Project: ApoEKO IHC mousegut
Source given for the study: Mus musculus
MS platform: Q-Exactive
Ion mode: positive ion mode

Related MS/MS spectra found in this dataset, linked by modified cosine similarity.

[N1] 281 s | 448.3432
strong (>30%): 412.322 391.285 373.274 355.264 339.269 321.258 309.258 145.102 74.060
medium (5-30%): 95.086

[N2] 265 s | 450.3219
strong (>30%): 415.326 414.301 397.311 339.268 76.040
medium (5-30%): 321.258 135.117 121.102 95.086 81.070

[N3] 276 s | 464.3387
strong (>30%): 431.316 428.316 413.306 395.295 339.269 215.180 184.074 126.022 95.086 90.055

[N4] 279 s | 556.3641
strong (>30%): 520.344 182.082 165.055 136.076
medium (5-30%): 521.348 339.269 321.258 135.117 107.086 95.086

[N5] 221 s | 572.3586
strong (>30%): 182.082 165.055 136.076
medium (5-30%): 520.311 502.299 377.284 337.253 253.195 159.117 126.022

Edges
N5 vs N4: delta m/z 15.995, +O
N4 vs N2: delta m/z 106.042, +C7H6O
N3 vs N2: delta m/z 14.017, +CH2
N2 vs N1: delta m/z 1.979, +O -CH2

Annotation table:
N4: Assigned ions: 520.344 C33H46NO4+, 339.269 C24H35O+, 321.258 C24H33+, 182.082 C9H12NO3+, 165.055 C9H9O3+, 136.076 C8H10NO+. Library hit: Tyr-DCA; C33H49NO6; [M+H]+; CC12CCC(O)CC1CCC1C2CC(O)C2(C)C(C(C)CCC(=O)NC(Cc3ccc(O)cc3)C(=O)O)CCC12. Could also be Tyr-CDCA (CC(CCC(=O)NC(Cc1ccc(O)cc1)C(=O)O)C1CCC2C3C(O)CC4CC(O)CCC4(C)C3CCC12C).
N5: Assigned ions: 337.253 C24H33O+, 182.082 C9H12NO3+, 165.055 C9H9O3+, 136.076 C8H10NO+. C33H50NO7+; most likely C33H49NO7 as [M+H]+. No structure assigned. Class: Steroids and steroid derivatives.
N2: glycodeoxycholic acid, CC(CCC(=O)NCC(=O)O)C1CCC2C3CCC4CC(O)CCC4(C)C3CC(O)C12C or a close isomer (C26H43NO5, [M+H]+). Class: Steroids and steroid derivatives.
N3: Putatively Alanine conjugated chenodeoxycholic acid (C27H45NO5, [M+H]+): CC(NC(=O)CCC(C)C1CCC2C3C(O)CC4CC(O)CCC4(C)C3CCC12C)C(=O)O
N1: Fragments: 412.322 C27H42NO2+, 391.285 C24H39O4+, 373.274 C24H37O3+, 355.264 C24H35O2+, 339.269 C24H35O+, 74.060 C3H8NO+. Best ion formula, uncertain: C27H46NO4+.
